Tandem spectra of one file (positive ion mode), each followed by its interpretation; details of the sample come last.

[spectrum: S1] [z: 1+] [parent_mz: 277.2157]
- 95.049 [3] (C6H7O+ (C12H22O lost))
- 95.085 [2] (C7H11+ (C11H18O2 lost))
- 109.101 [3] (C8H13+ (C10H16O2 lost))
- 119.085 [1] (C9H11+ (C9H18O2 lost))
- 121.101 [2] (C9H13+ (C9H16O2 lost))
- 133.101 [2] (C10H13+ (C8H16O2 lost))
- 135.117 [2] (C10H15+ (C8H14O2 lost))
- 147.117 [2] (C11H15+ (C7H14O2 lost))
- 149.060 [6] (C9H9O2+ (C9H20 lost))
- 149.133 [3] (C11H17+ (C7H12O2 lost))
- 151.112 [3] (C10H15O+ (C8H14O lost))
- 165.127 [10] (C11H17O+ (C7H12O lost))
- 179.143 [6] (C12H19O+ (C6H10O lost))
- 207.138 [3] (C13H19O2+ (C5H10 lost))
- 221.154 [2] (C14H21O2+ (C4H8 lost))
- 231.211 [2] (C17H27+ (CH2O2 lost))
- 241.195 [2] (C18H25+ (2 H2O lost))
- 242.198 [2]
- 249.221 [3] (C17H29O+ (CO lost))
- 259.206 [5] (C18H27O+ (H2O lost))
- 260.210 [4]
- 277.215 [100] (C18H29O2+ precursor)
Call: Ion formula C18H29O2+; adduct and structure open. RT = 464 s

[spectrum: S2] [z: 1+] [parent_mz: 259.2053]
- 105.070 [3] (C8H9+ (C10H18O lost))
- 119.085 [4] (C9H11+ (C9H16O lost))
- 133.101 [7] (C10H13+ (C8H14O lost))
- 145.101 [4] (C11H13+ (C7H14O lost))
- 147.117 [10] (C11H15+ (C7H12O lost))
- 149.060 [6]
- 157.101 [3] (C12H13+ (C6H14O lost))
- 159.117 [4] (C12H15+ (C6H12O lost))
- 161.132 [9] (C12H17+ (C6H10O lost))
- 171.117 [5] (C13H15+ (C5H12O lost))
- 173.132 [3] (C13H17+ (C5H10O lost))
- 175.112 [3] (C12H15O+ (C6H12 lost))
- 175.148 [7] (C13H19+ (C5H8O lost))
- 185.133 [4] (C14H17+ (C4H10O lost))
- 189.091 [4]
- 189.127 [3] (C13H17O+ (C5H10 lost))
- 199.147 [3] (C15H19+ (C3H8O lost))
- 201.127 [3] (C14H17O+ (C4H10 lost))
- 203.106 [3]
- 231.211 [3] (C17H27+ (CO lost))
- 241.195 [16] (C18H25+ (H2O lost))
- 259.206 [100] (C18H27O+ precursor)
Call: Ion formula C18H27O+; adduct and structure open. RT = 588 s

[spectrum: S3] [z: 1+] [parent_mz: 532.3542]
- 319.110 [3]
- 375.172 [100] (C21H28O4P+ (C10H23N lost))
- 431.234 [82] (C25H36O4P+ (C6H15N lost))
- 487.297 [32] (C29H44O4P+ (C2H7N lost))
- 532.354 [5] (C31H51NO4P+ precursor)
Call: Best formula C31H50NO4P as [M+H]+; not identified further. RT = 691 s

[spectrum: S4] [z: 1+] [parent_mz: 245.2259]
- 91.054 [2] (C7H7+ (C11H22 lost))
- 93.070 [2] (C7H9+ (C11H20 lost))
- 95.085 [5] (C7H11+ (C11H18 lost))
- 105.070 [3] (C8H9+ (C10H20 lost))
- 107.085 [3] (C8H11+ (C10H18 lost))
- 109.101 [3] (C8H13+ (C10H16 lost))
- 119.086 [6] (C9H11+ (C9H18 lost))
- 121.101 [6] (C9H13+ (C9H16 lost))
- 123.117 [2] (C9H15+ (C9H14 lost))
- 133.101 [12] (C10H13+ (C8H16 lost))
- 135.117 [4] (C10H15+ (C8H14 lost))
- 137.132 [2] (C10H17+ (C8H12 lost))
- 147.117 [13] (C11H15+ (C7H14 lost))
- 149.132 [5] (C11H17+ (C7H12 lost))
- 151.148 [1] (C11H19+ (C7H10 lost))
- 161.133 [15] (C12H17+ (C6H12 lost))
- 163.148 [7] (C12H19+ (C6H10 lost))
- 175.148 [11] (C13H19+ (C5H10 lost))
- 177.164 [2] (C13H21+ (C5H8 lost))
- 189.164 [6] (C14H21+ (C4H8 lost))
- 203.180 [3] (C15H23+ (C3H6 lost))
- 245.227 [100] (C18H29+ precursor)
Call: Ion formula C18H29+; adduct and structure open. Possibly formed in the source. RT = 708 s

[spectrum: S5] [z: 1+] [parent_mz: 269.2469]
- 91.054 [24] (C7H7+ (C10H26O2 lost))
- 95.085 [31] (C7H11+ (C10H22O2 lost))
- 97.101 [19] (C7H13+ (C10H20O2 lost))
- 107.085 [14] (C8H11+ (C9H22O2 lost))
- 109.101 [100] (C8H13+ (C9H20O2 lost))
- 111.117 [30] (C8H15+ (C9H18O2 lost))
- 119.085 [15] (C9H11+ (C8H22O2 lost))
- 121.101 [26] (C9H13+ (C8H20O2 lost))
- 123.117 [85] (C9H15+ (C8H18O2 lost))
- 127.112 [28] (C8H15O+ (C9H18O lost))
- 135.117 [30] (C10H15+ (C7H18O2 lost))
- 137.132 [52] (C10H17+ (C7H16O2 lost))
- 147.081 [26]
- 149.060 [19]
- 149.133 [41]
- 151.148 [27] (C11H19+ (C6H14O2 lost))
- 163.148 [37]
- 177.164 [21]
- 191.179 [48] (C14H23+ (C3H10O2 lost))
- 193.195 [16] (C14H25+ (C3H8O2 lost))
- 233.226 [27] (C17H29+ (2 H2O lost))
- 251.200 [29]
Call: Ion formula C17H33O2+; adduct and structure open. RT = 791 s

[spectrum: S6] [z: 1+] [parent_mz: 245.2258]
- 91.054 [2] (C7H7+ (C11H22 lost))
- 93.069 [2] (C7H9+ (C11H20 lost))
- 95.085 [5] (C7H11+ (C11H18 lost))
- 105.070 [4] (C8H9+ (C10H20 lost))
- 107.085 [3] (C8H11+ (C10H18 lost))
- 109.101 [3] (C8H13+ (C10H16 lost))
- 119.085 [7] (C9H11+ (C9H18 lost))
- 121.101 [6] (C9H13+ (C9H16 lost))
- 123.117 [2] (C9H15+ (C9H14 lost))
- 133.101 [12] (C10H13+ (C8H16 lost))
- 135.117 [5] (C10H15+ (C8H14 lost))
- 137.132 [2] (C10H17+ (C8H12 lost))
- 147.117 [13] (C11H15+ (C7H14 lost))
- 149.133 [5] (C11H17+ (C7H12 lost))
- 161.132 [15] (C12H17+ (C6H12 lost))
- 163.148 [7] (C12H19+ (C6H10 lost))
- 175.148 [11] (C13H19+ (C5H10 lost))
- 189.127 [2]
- 189.164 [6] (C14H21+ (C4H8 lost))
- 203.179 [3] (C15H23+ (C3H6 lost))
- 217.195 [2] (C16H25+ (C2H4 lost))
- 245.226 [100] (C18H29+ precursor)
Call: Ion formula C18H29+; adduct and structure open. RT = 838 s

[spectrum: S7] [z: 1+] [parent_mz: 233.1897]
- 93.070 [2]
- 95.085 [4]
- 107.049 [10] (C7H7O+ (C9H18 lost))
- 107.085 [2]
- 109.101 [3]
- 111.117 [2]
- 121.101 [14] (C9H13+ (C7H12O lost))
- 135.080 [100] (C9H11O+ (C7H14 lost))
- 135.117 [13] (C10H15+ (C6H10O lost))
- 149.060 [6]
- 149.096 [27] (C10H13O+ (C6H12 lost))
- 149.132 [6] (C11H17+ (C5H8O lost))
- 151.148 [3]
- 163.112 [71] (C11H15O+ (C5H10 lost))
- 177.091 [4]
- 177.127 [12] (C12H17O+ (C4H8 lost))
- 215.143 [5]
- 215.179 [6] (C16H23+ (H2O lost))
- 233.190 [47] (C16H25O+ precursor)
Call: Ion formula C16H25O+; adduct and structure open. RT = 859 s.
Possible structures for C16H24O [M+H]+ (probability): 6-ethoxy-1,1,4,4-tetramethyl-2,3-dihydronaphthalene, CCOc1ccc2c(c1)C(C)(C)CCC2(C)C, p=0.06 | 3-ethyl-5,5,8,8-tetramethyl-6,7-dihydronaphthalen-2-ol, CCc1cc2c(cc1O)C(C)(C)CCC2(C)C, p=0.05 | none of these, p=0.89

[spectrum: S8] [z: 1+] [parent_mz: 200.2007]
- 102.091 [2] (C5H12NO+ (C7H14 lost))
- 116.107 [1] (C6H14NO+ (C6H12 lost))
- 200.201 [100] (C12H26NO+ precursor)
Call: C12H26NO+; most likely C12H25NO as [M+H]+. No structure assigned. RT = 882 s.
Possible structures for C12H25NO [M+H]+ (probability): Dodecanamide, CCCCCCCCCCCC(N)=O, p=0.22 | N,N-Dimethyldecanamide, CCCCCCCCCC(=O)N(C)C, p=0.08 | none of these, p=0.70

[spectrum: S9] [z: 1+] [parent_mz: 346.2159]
- 91.054 [20] (C7H7+)
- 91.907 [5]
- 105.069 [9] (C8H9+)
- 108.087 [7]
- 117.070 [11] (C9H9+)
- 124.988 [6]
- 128.953 [7]
- 129.070 [22] (C10H9+)
- 131.086 [75] (C10H11+)
- 161.124 [8]
- 181.099 [7]
- 207.117 [100] (C16H15+ (C8H13NO lost))
- 228.226 [6]
- 233.133 [11] (C18H17+ (C6H11NO lost))
- 259.144 [7]
Call: Tentative composition C24H28NO+. RT = 986 s

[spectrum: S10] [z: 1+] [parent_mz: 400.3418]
- 84.921 [10]
- 239.240 [13]
- 297.297 [5]
- 300.160 [2]
- 341.270 [100] (C20H37O4+ (C3H9N lost))
- 342.289 [5]
- 382.132 [3]
Call: Ion formula C23H46NO4+; adduct and structure open. Likely class: Fatty Acyls. RT = 1110 s

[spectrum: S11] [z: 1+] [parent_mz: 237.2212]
- 95.085 [3] (C7H11+ (C9H18O lost))
- 97.065 [2] (C6H9O+ (C10H20 lost))
- 97.101 [3] (C7H13+ (C9H16O lost))
- 107.085 [1] (C8H11+ (C8H18O lost))
- 109.101 [3] (C8H13+ (C8H16O lost))
- 111.080 [2] (C7H11O+ (C9H18 lost))
- 111.117 [1] (C8H15+ (C8H14O lost))
- 116.968 [5]
- 121.101 [3] (C9H13+ (C7H16O lost))
- 123.117 [3] (C9H15+ (C7H14O lost))
- 125.096 [1] (C8H13O+ (C8H16 lost))
- 127.112 [1] (C8H15O+ (C8H14 lost))
- 135.117 [4] (C10H15+ (C6H14O lost))
- 137.133 [2] (C10H17+ (C6H12O lost))
- 139.112 [1] (C9H15O+ (C7H14 lost))
- 149.132 [3] (C11H17+ (C5H12O lost))
- 151.148 [1] (C11H19+ (C5H10O lost))
- 153.128 [1] (C10H17O+ (C6H12 lost))
- 163.148 [2] (C12H19+ (C4H10O lost))
- 195.036 [12]
- 219.211 [16] (C16H27+ (H2O lost))
- 237.221 [100] (C16H29O+ precursor)
Call: Ion formula C16H29O+; adduct and structure open. RT = 1240 s

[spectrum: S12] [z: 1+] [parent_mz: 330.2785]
- 105.070 [3] (C8H9+)
- 119.085 [3] (C9H11+)
- 121.101 [3] (C9H13+)
- 131.086 [3] (C10H11+ (C12H25NO lost))
- 133.101 [4] (C10H13+ (C12H23NO lost))
- 135.117 [3] (C10H15+ (C12H21NO lost))
- 145.101 [4] (C11H13+ (C11H23NO lost))
- 147.117 [4] (C11H15+ (C11H21NO lost))
- 159.117 [6] (C12H15+ (C10H21NO lost))
- 161.132 [4] (C12H17+ (C10H19NO lost))
- 173.132 [5] (C13H17+ (C9H19NO lost))
- 175.148 [5] (C13H19+ (C9H17NO lost))
- 187.148 [5] (C14H19+ (C8H17NO lost))
- 189.164 [3] (C14H21+ (C8H15NO lost))
- 201.164 [5] (C15H21+ (C7H15NO lost))
- 203.180 [5] (C15H23+ (C7H13NO lost))
- 213.165 [3]
- 215.179 [9] (C16H23+ (C6H13NO lost))
- 229.195 [4] (C17H25+ (C5H11NO lost))
- 295.241 [12] (C22H31+ (H2O + NH3 lost))
- 313.252 [55] (C22H33O+ (NH3 lost))
- 330.279 [100] (C22H36NO+ precursor)
Call: Ion formula C22H36NO+; adduct and structure open. RT = 1322 s

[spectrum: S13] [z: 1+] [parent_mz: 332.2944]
- 105.070 [4] (C8H9+)
- 109.101 [3] (C8H13+)
- 119.086 [2] (C9H11+)
- 121.101 [8] (C9H13+)
- 133.101 [3] (C10H13+ (C12H25NO lost))
- 135.117 [6] (C10H15+ (C12H23NO lost))
- 147.117 [2] (C11H15+ (C11H23NO lost))
- 149.132 [4] (C11H17+ (C11H21NO lost))
- 163.148 [4] (C12H19+ (C10H19NO lost))
- 177.164 [4] (C13H21+ (C9H17NO lost))
- 189.164 [3] (C14H21+ (C8H17NO lost))
- 191.179 [5] (C14H23+ (C8H15NO lost))
- 203.179 [6] (C15H23+ (C7H15NO lost))
- 205.195 [4] (C15H25+ (C7H13NO lost))
- 217.195 [7] (C16H25+ (C6H13NO lost))
- 219.211 [2] (C16H27+ (C6H11NO lost))
- 231.211 [5] (C17H27+ (C5H11NO lost))
- 248.201 [3] (C16H26NO+ (C6H12 lost))
- 287.273 [3] (C21H35+ (CH3NO lost))
- 297.258 [14] (C22H33+ (H2O + NH3 lost))
- 315.268 [44] (C22H35O+ (NH3 lost))
- 332.295 [100] (C22H38NO+ precursor)
Call: Ion formula C22H38NO+; adduct and structure open. Likely class: Fatty Acyls. RT = 1505 s

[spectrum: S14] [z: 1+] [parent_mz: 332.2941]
- 95.085 [12] (C7H11+)
- 105.070 [17] (C8H9+)
- 107.085 [12] (C8H11+)
- 109.101 [11] (C8H13+)
- 119.085 [14] (C9H11+)
- 121.101 [33] (C9H13+)
- 133.101 [15] (C10H13+ (C12H25NO lost))
- 135.117 [24] (C10H15+ (C12H23NO lost))
- 147.117 [13] (C11H15+ (C11H23NO lost))
- 149.132 [14] (C11H17+ (C11H21NO lost))
- 161.132 [10] (C12H17+ (C10H21NO lost))
- 163.148 [11] (C12H19+ (C10H19NO lost))
- 177.164 [12] (C13H21+ (C9H17NO lost))
- 189.164 [10] (C14H21+ (C8H17NO lost))
- 191.179 [16] (C14H23+ (C8H15NO lost))
- 203.179 [20] (C15H23+ (C7H15NO lost))
- 205.195 [14] (C15H25+ (C7H13NO lost))
- 217.195 [22] (C16H25+ (C6H13NO lost))
- 231.210 [13] (C17H27+ (C5H11NO lost))
- 297.258 [30] (C22H33+ (H2O + NH3 lost))
- 315.268 [100] (C22H35O+ (NH3 lost))
- 332.294 [74] (C22H38NO+ precursor)
Call: Ion formula C22H38NO+; adduct and structure open. Likely class: Fatty Acyls. RT = 1586 s

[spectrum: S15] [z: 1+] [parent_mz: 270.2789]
- 88.115 [7]
- 102.128 [14] (C6H16N+ (C11H20O lost))
- 125.039 [3]
- 137.142 [3]
- 151.185 [4]
- 152.163 [3]
- 153.070 [3]
- 158.115 [4]
- 169.128 [4]
- 178.153 [7]
- 179.196 [6]
- 195.122 [7]
- 206.925 [7]
- 209.259 [3]
- 210.257 [7]
- 214.192 [10]
- 217.206 [5]
- 228.229 [6]
- 234.275 [13]
- 235.288 [34]
- 252.233 [45]
- 253.253 [100] (C17H33O+ (NH3 lost))
Call: Ion formula C17H36NO+; adduct and structure open. RT = 1624 s

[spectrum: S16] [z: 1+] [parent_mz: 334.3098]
- 95.085 [9] (C7H11+)
- 109.101 [9] (C8H13+)
- 121.101 [5] (C9H13+)
- 123.117 [8] (C9H15+)
- 128.106 [2]
- 135.117 [5] (C10H15+ (C12H25NO lost))
- 137.132 [5] (C10H17+ (C12H23NO lost))
- 147.117 [2]
- 149.133 [5] (C11H17+ (C11H23NO lost))
- 151.148 [3] (C11H19+ (C11H21NO lost))
- 163.148 [3] (C12H19+ (C10H21NO lost))
- 165.164 [2]
- 177.164 [2]
- 191.179 [3] (C14H23+ (C8H17NO lost))
- 198.185 [2]
- 219.211 [2]
- 233.226 [2]
- 252.232 [2]
- 289.290 [3] (C21H37+ (CH3NO lost))
- 299.273 [18] (C22H35+ (H2O + NH3 lost))
- 317.284 [62] (C22H37O+ (NH3 lost))
- 334.310 [100] (C22H40NO+ precursor)
Call: Ion formula C22H40NO+; adduct and structure open. RT = 1729 s

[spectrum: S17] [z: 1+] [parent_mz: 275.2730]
- 93.070 [2] (C7H9+ (C13H26 lost))
- 95.085 [5] (C7H11+ (C13H24 lost))
- 97.101 [1] (C7H13+ (C13H22 lost))
- 107.085 [4] (C8H11+ (C12H24 lost))
- 109.101 [4] (C8H13+ (C12H22 lost))
- 121.101 [10] (C9H13+ (C11H22 lost))
- 123.117 [3] (C9H15+ (C11H20 lost))
- 128.953 [2]
- 135.117 [16] (C10H15+ (C10H20 lost))
- 137.132 [2] (C10H17+ (C10H18 lost))
- 149.132 [13] (C11H17+ (C9H18 lost))
- 151.148 [1] (C11H19+ (C9H16 lost))
- 163.148 [8] (C12H19+ (C8H16 lost))
- 177.164 [6] (C13H21+ (C7H14 lost))
- 179.179 [1] (C13H23+ (C7H12 lost))
- 191.179 [4] (C14H23+ (C6H12 lost))
- 193.195 [2] (C14H25+ (C6H10 lost))
- 205.195 [3] (C15H25+ (C5H10 lost))
- 219.211 [3] (C16H27+ (C4H8 lost))
- 233.227 [2] (C17H29+ (C3H6 lost))
- 257.226 [2]
- 275.273 [100] (C20H35+ precursor)
Call: Ion formula C20H35+; adduct and structure open. Likely class: Unsaturated hydrocarbons. RT = 1803 s

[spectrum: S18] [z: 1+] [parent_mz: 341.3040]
- 95.085 [23] (C7H11+)
- 97.101 [10] (C7H13+)
- 103.075 [4] (C5H11O2+)
- 109.101 [15] (C8H13+)
- 111.117 [6] (C8H15+)
- 117.091 [2] (C6H13O2+)
- 121.101 [1] (C9H13+)
- 123.117 [9] (C9H15+)
- 125.096 [1] (C8H13O+)
- 135.117 [1] (C10H15+)
- 137.132 [3] (C10H17+)
- 139.112 [1] (C9H15O+)
- 149.132 [1] (C11H17+ (C10H24O3 lost))
- 151.148 [1] (C11H19+ (C10H22O3 lost))
- 159.138 [1]
- 187.169 [1]
- 201.185 [1] (C12H25O2+ (C9H16O lost))
- 215.201 [1] (C13H27O2+ (C8H14O lost))
- 249.258 [1] (C18H33+ (C3H8O3 lost))
- 267.268 [3] (C18H35O+ (C3H6O2 lost))
- 285.279 [15] (C18H37O2+ (C3H4O lost))
- 341.305 [100] (C21H41O3+ precursor)
Call: Ion formula C21H41O3+; adduct and structure open. Likely class: Glycerolipids. RT = 1831 s

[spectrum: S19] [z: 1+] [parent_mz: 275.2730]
- 93.070 [2] (C7H9+ (C13H26 lost))
- 95.085 [4] (C7H11+ (C13H24 lost))
- 97.101 [1] (C7H13+ (C13H22 lost))
- 107.085 [2] (C8H11+ (C12H24 lost))
- 109.101 [3] (C8H13+ (C12H22 lost))
- 121.101 [10] (C9H13+ (C11H22 lost))
- 123.117 [2] (C9H15+ (C11H20 lost))
- 128.953 [9]
- 135.117 [17] (C10H15+ (C10H20 lost))
- 137.133 [1] (C10H17+ (C10H18 lost))
- 149.132 [13] (C11H17+ (C9H18 lost))
- 151.148 [1] (C11H19+ (C9H16 lost))
- 163.148 [8] (C12H19+ (C8H16 lost))
- 165.164 [1] (C12H21+ (C8H14 lost))
- 177.164 [5] (C13H21+ (C7H14 lost))
- 179.179 [2] (C13H23+ (C7H12 lost))
- 191.179 [4] (C14H23+ (C6H12 lost))
- 193.195 [2] (C14H25+ (C6H10 lost))
- 205.195 [3] (C15H25+ (C5H10 lost))
- 219.210 [4] (C16H27+ (C4H8 lost))
- 233.226 [2] (C17H29+ (C3H6 lost))
- 275.273 [100] (C20H35+ precursor)
Call: Ion formula C20H35+; adduct and structure open. Likely class: Unsaturated hydrocarbons. RT = 1893 s

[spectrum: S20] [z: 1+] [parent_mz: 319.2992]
- 93.069 [3] (C7H9+)
- 95.085 [40] (C7H11+)
- 97.101 [4] (C7H13+)
- 107.085 [5] (C8H11+)
- 109.101 [35] (C8H13+)
- 119.085 [3] (C9H11+)
- 121.101 [11] (C9H13+ (C13H26O lost))
- 123.117 [24] (C9H15+ (C13H24O lost))
- 128.953 [10]
- 133.101 [4] (C10H13+ (C12H26O lost))
- 135.117 [10] (C10H15+ (C12H24O lost))
- 137.132 [14] (C10H17+ (C12H22O lost))
- 147.117 [4] (C11H15+ (C11H24O lost))
- 149.132 [7] (C11H17+ (C11H22O lost))
- 151.148 [7] (C11H19+ (C11H20O lost))
- 161.132 [4] (C12H17+ (C10H22O lost))
- 163.148 [3] (C12H19+ (C10H20O lost))
- 165.164 [4] (C12H21+ (C10H18O lost))
- 175.148 [3] (C13H19+ (C9H20O lost))
- 263.237 [3] (C18H31O+ (C4H8 lost))
- 301.289 [20] (C22H37+ (H2O lost))
- 319.299 [100] (C22H39O+ precursor)
Call: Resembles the [M+H-H2O]+ spectrum of FA 18:2 (m/z 263.2369); the precursor differs by +C4H8. Ion formula C22H39O+. Reads as C4H8 more (longer chain). The formula is firmer than the structure. RT = 1904 s

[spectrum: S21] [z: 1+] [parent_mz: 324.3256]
- 95.085 [4] (C7H11+)
- 97.101 [6] (C7H13+)
- 100.075 [2] (C5H10NO+)
- 109.101 [3] (C8H13+)
- 111.117 [4] (C8H15+)
- 114.091 [4] (C6H12NO+)
- 121.101 [2] (C9H13+)
- 123.117 [3] (C9H15+)
- 128.107 [4] (C7H14NO+ (C14H28 lost))
- 135.117 [4] (C10H15+ (C11H27NO lost))
- 142.123 [3] (C8H16NO+ (C13H26 lost))
- 149.132 [4] (C11H17+ (C10H25NO lost))
- 156.138 [3] (C9H18NO+ (C12H24 lost))
- 163.148 [3] (C12H19+ (C9H23NO lost))
- 170.154 [3] (C10H20NO+ (C11H22 lost))
- 198.185 [3] (C12H24NO+ (C9H18 lost))
- 212.201 [2] (C13H26NO+ (C8H16 lost))
- 226.217 [2] (C14H28NO+ (C7H14 lost))
- 254.247 [2] (C16H32NO+ (C5H10 lost))
- 289.289 [18] (C21H37+ (H2O + NH3 lost))
- 307.299 [22] (C21H39O+ (NH3 lost))
- 324.326 [100] (C21H42NO+ precursor)
Call: Ion formula C21H42NO+; adduct and structure open. Likely class: Fatty Acyls. RT = 2008 s

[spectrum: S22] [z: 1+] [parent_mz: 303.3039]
- 93.070 [2] (C7H9+)
- 95.085 [5] (C7H11+)
- 97.101 [2] (C7H13+)
- 107.085 [3] (C8H11+ (C14H28 lost))
- 109.101 [4] (C8H13+ (C14H26 lost))
- 121.101 [9] (C9H13+ (C13H26 lost))
- 123.117 [3] (C9H15+ (C13H24 lost))
- 135.117 [15] (C10H15+ (C12H24 lost))
- 137.132 [2] (C10H17+ (C12H22 lost))
- 149.132 [12] (C11H17+ (C11H22 lost))
- 151.148 [1] (C11H19+ (C11H20 lost))
- 163.148 [7] (C12H19+ (C10H20 lost))
- 177.164 [5] (C13H21+ (C9H18 lost))
- 191.179 [3] (C14H23+ (C8H16 lost))
- 205.195 [3] (C15H25+ (C7H14 lost))
- 207.211 [1] (C15H27+ (C7H12 lost))
- 219.211 [3] (C16H27+ (C6H12 lost))
- 221.226 [1] (C16H29+ (C6H10 lost))
- 233.226 [3] (C17H29+ (C5H10 lost))
- 247.242 [3] (C18H31+ (C4H8 lost))
- 261.258 [2] (C19H33+ (C3H6 lost))
- 303.305 [100] (C22H39+ precursor)
Call: Ion formula C22H39+; adduct and structure open. RT = 2251 s.
Possible structures for C22H38 [M+H]+ (probability): CCC=CCC=CCC=CCC=CCCCCCCCCC (in silico), p=0.11 | none of these, p=0.89

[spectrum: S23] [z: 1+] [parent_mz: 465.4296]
- 95.085 [45] (C7H11+)
- 97.101 [100] (C7H13+)
- 109.101 [38] (C8H13+)
- 111.117 [74] (C8H15+)
- 121.101 [12] (C9H13+)
- 123.117 [27] (C9H15+)
- 125.132 [31] (C9H17+)
- 135.117 [20] (C10H15+)
- 137.133 [18] (C10H17+)
- 139.112 [11] (C9H15O+)
- 149.133 [19] (C11H17+)
- 151.148 [12] (C11H19+)
- 153.127 [12] (C10H17O+)
- 163.147 [11] (C12H19+)
- 177.163 [10] (C13H21+)
- 347.367 [18] (C25H47+ (C5H10O3 lost))
- 357.351 [25]
- 365.377 [45] (C25H49O+ (C5H8O2 lost))
- 375.362 [87] (C26H47O+ (C4H10O2 lost))
- 393.372 [61] (C26H49O2+ (C4H8O lost))
- 411.383 [15] (C26H51O3+ (C4H6 lost))
- 465.430 [21] (C30H57O3+ precursor)
Call: Tentative composition C30H57O3+. RT = 2675 s

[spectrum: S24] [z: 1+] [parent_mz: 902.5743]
- 286.944 [100] (C5H4O12P+)
- 455.318 [11] (C32H41NO+•)
- 456.397 [12]
- 469.385 [16]
- 470.440 [19]
- 485.321 [2]
- 639.576 [7]
- 647.345 [11] (C31H54NO11P+•)
- 717.796 [2]
- 817.708 [18]
- 885.465 [5]
Call: Lipid PI 38:5 (C47H81O13P, [M+NH4]+); chains and positions are not fixed. This ion alone may not settle the call. RT = 2693 s

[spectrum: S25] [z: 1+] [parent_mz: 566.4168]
- 95.085 [6] (C7H11+)
- 97.101 [2]
- 98.984 [2]
- 104.107 [12] (C5H14NO+)
- 109.101 [4]
- 111.117 [3]
- 123.116 [2]
- 155.011 [5] (C3H8O5P+)
- 184.073 [5] (C5H15NO4P+)
- 369.372 [2]
- 394.405 [15] (C26H52NO+ (C3H9O6P lost))
- 425.399 [100] (C27H53O3+ (C2H8NO4P lost))
Call: Ion formula C29H61NO7P+; adduct and structure open. Likely class: Glycerophospholipids. RT = 2774 s

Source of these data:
Sample origin: Homo sapiens
Mass spectrometer: LTQ Orbitrap Velos
Preparation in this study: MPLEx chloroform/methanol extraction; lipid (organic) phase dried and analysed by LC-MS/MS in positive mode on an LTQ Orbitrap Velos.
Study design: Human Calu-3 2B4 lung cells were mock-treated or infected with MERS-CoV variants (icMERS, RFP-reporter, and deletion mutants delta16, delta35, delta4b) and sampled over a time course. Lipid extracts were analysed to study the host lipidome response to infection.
Time: 12 hours
Method: lipidomics, positive mode
Treatment: MERS-CoV expressing RFP infection
Material: Calu-3 2B4 cells
Study: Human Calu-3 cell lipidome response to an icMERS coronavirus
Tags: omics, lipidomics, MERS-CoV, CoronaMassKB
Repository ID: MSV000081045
